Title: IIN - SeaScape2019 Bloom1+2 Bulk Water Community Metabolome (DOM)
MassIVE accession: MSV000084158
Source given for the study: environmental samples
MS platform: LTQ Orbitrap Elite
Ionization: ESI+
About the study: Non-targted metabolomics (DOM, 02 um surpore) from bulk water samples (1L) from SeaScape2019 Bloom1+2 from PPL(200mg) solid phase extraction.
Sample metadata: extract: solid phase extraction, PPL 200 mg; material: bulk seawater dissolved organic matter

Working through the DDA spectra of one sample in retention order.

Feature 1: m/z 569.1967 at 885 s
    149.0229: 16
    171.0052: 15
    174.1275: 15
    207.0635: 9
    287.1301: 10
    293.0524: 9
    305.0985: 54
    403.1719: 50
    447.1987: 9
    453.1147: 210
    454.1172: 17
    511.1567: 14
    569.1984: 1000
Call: Likely formula C28H34O11 ([M+Na]+, ion C28H34NaO11+).
Assigned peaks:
  569.1984: C28H34NaO11+ precursor
  453.1147: C22H22NaO9+ loss of C6H12O2
  403.1719: C20H28NaO7+ loss of C8H6O4
  305.0985: C14H18NaO6+
  149.0229: C8H5O3+

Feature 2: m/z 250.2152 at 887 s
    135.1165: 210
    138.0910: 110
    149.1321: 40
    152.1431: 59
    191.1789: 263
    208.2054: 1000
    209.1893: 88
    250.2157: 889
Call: Ion formula C16H28NO+; adduct and structure open.
Assigned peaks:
  250.2157: C16H28NO+ precursor
  209.1893: C14H25O+ loss of C2H3N
  208.2054: C14H26N+ loss of C2H2O
  191.1789: C14H23+ loss of C2H5NO
  152.1431: C10H18N+ loss of C6H10O
  149.1321: C11H17+ loss of C5H11NO
  138.0910: C8H12NO+ loss of C8H16
  135.1165: C10H15+ loss of C6H13NO

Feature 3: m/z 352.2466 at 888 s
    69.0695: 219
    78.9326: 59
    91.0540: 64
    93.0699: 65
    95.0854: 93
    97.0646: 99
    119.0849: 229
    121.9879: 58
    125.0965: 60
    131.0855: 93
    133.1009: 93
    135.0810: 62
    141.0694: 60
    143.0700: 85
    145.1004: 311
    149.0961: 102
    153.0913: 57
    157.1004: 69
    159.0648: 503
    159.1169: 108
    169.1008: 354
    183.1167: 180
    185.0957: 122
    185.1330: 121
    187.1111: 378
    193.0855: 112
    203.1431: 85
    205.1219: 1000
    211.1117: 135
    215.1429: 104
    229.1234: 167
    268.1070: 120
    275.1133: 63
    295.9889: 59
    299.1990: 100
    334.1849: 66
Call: Likely formula C20H30O4 ([M+NH4]+, ion C20H34NO4+).
Assigned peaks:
  299.1990: C20H27O2+ loss of 2 H2O + NH3
  205.1219: C13H17O2+ loss of C7H17NO2
  203.1431: C14H19O+ loss of C6H15NO3
  193.0855: C11H13O3+ loss of C9H21NO
  187.1111: C13H15O+ loss of C7H19NO3
  185.0957: C13H13O+ loss of C7H21NO3
  183.1167: C14H15+ loss of C6H19NO4
  169.1008: C13H13+ loss of C7H21NO4
  159.1169: C12H15+ loss of C8H19NO4
  159.0648: C7H11O4+ loss of C13H23N
  157.1004: C12H13+ loss of C8H21NO4
  153.0913: C9H13O2+ loss of C11H21NO2
  149.0961: C10H13O+
  145.1004: C11H13+
  143.0700: C7H11O3+
  141.0694: C11H9+
  135.0810: C9H11O+
  133.1009: C10H13+
  131.0855: C10H11+
  125.0965: C8H13O+
  119.0849: C9H11+
  97.0646: C6H9O+
  95.0854: C7H11+
  93.0699: C7H9+
  91.0540: C7H7+
  69.0695: C5H9+

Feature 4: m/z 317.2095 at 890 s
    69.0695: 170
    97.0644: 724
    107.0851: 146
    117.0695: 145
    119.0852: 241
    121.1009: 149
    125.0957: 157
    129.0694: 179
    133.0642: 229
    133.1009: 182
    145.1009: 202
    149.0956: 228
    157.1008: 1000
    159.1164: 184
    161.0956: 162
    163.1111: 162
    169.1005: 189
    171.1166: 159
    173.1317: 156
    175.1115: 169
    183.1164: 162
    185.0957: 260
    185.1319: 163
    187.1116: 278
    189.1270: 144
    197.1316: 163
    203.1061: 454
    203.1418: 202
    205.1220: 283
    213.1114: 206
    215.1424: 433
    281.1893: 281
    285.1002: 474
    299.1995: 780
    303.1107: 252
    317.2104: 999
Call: Ion formula C20H29O3+; adduct and structure open.
Assigned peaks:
  317.2104: C20H29O3+ precursor
  299.1995: C20H27O2+ loss of H2O
  281.1893: C20H25O+ loss of 2 H2O
  215.1424: C15H19O+ loss of C5H10O2
  205.1220: C13H17O2+ loss of C7H12O
  203.1418: C14H19O+ loss of C6H10O2
  203.1061: C13H15O2+ loss of C7H14O
  197.1316: C15H17+ loss of C5H12O3
  189.1270: C13H17O+ loss of C7H12O2
  187.1116: C13H15O+ loss of C7H14O2
  185.1319: C14H17+ loss of C6H12O3
  185.0957: C13H13O+ loss of C7H16O2
  183.1164: C14H15+ loss of C6H14O3
  175.1115: C12H15O+ loss of C8H14O2
  173.1317: C13H17+ loss of C7H12O3
  171.1166: C13H15+ loss of C7H14O3
  169.1005: C13H13+ loss of C7H16O3
  163.1111: C11H15O+ loss of C9H14O2
  161.0956: C11H13O+ loss of C9H16O2
  159.1164: C12H15+ loss of C8H14O3
  157.1008: C12H13+ loss of C8H16O3
  149.0956: C10H13O+ loss of C10H16O2
  145.1009: C11H13+ loss of C9H16O3
  133.1009: C10H13+ loss of C10H16O3
  133.0642: C9H9O+ loss of C11H20O2
  129.0694: C10H9+ loss of C10H20O3
  125.0957: C8H13O+ loss of C12H16O2
  121.1009: C9H13+ loss of C11H16O3
  119.0852: C9H11+ loss of C11H18O3
  117.0695: C9H9+
  107.0851: C8H11+
  97.0644: C6H9O+
  69.0695: C5H9+

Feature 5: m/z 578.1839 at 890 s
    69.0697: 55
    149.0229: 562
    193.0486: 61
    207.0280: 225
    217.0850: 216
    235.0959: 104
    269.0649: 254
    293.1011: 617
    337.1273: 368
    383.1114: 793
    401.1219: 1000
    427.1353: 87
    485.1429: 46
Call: Likely formula C27H28O13 ([M+NH4]+, ion C27H32NO13+).
Assigned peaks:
  485.1429: C25H25O10+ loss of C2H7NO3
  401.1219: C21H21O8+ loss of C6H11NO5
  383.1114: C21H19O7+ loss of C6H13NO6
  337.1273: C17H21O7+
  293.1011: C15H17O6+
  269.0649: C12H13O7+
  235.0959: C13H15O4+
  217.0850: C13H13O3+
  207.0280: C10H7O5+
  193.0486: C10H9O4+
  149.0229: C8H5O3+
  69.0697: C5H9+

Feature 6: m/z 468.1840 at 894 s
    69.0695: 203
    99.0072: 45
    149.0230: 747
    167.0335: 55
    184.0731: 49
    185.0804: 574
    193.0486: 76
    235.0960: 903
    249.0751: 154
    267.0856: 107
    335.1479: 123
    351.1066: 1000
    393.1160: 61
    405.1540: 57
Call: Likely formula C22H26O10 ([M+NH4]+, ion C22H30NO10+). Class: Carboxylic acids and derivatives.
Assigned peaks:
  405.1540: C21H25O8+ loss of CH5NO2
  393.1160: C19H21O9+ loss of C3H9NO
  351.1066: C17H19O8+ loss of C5H11NO2
  335.1479: C18H23O6+ loss of C4H7NO4
  267.0856: C13H15O6+
  249.0751: C13H13O5+
  235.0960: C13H15O4+
  193.0486: C10H9O4+
  185.0804: C9H13O4+
  167.0335: C8H7O4+
  149.0230: C8H5O3+
  99.0072: C4H3O3+
  69.0695: C5H9+

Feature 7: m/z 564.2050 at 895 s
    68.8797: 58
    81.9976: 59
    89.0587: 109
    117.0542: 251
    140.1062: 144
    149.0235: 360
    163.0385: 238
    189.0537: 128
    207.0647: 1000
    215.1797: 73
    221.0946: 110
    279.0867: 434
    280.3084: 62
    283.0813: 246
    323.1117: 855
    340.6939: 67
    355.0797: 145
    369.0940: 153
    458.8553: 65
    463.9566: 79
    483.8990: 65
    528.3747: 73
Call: Likely formula C27H30O12 ([M+NH4]+, ion C27H34NO12+).
Assigned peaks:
  355.0797: C19H15O7+
  323.1117: C16H19O7+
  283.0813: C13H15O7+
  221.0946: C16H13O+
  215.1797: C16H23+
  207.0647: C11H11O4+
  189.0537: C11H9O3+
  163.0385: C9H7O3+
  149.0235: C8H5O3+
  117.0542: C5H9O3+
  89.0587: C4H9O2+

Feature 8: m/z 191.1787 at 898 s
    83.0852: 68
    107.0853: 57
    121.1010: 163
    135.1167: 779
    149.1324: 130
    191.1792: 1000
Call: Ion formula C14H23+; adduct and structure open.
Assigned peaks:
  191.1792: C14H23+ precursor
  149.1324: C11H17+ loss of C3H6
  135.1167: C10H15+ loss of C4H8
  121.1010: C9H13+ loss of C5H10
  107.0853: C8H11+ loss of C6H12
  83.0852: C6H11+ loss of C8H12
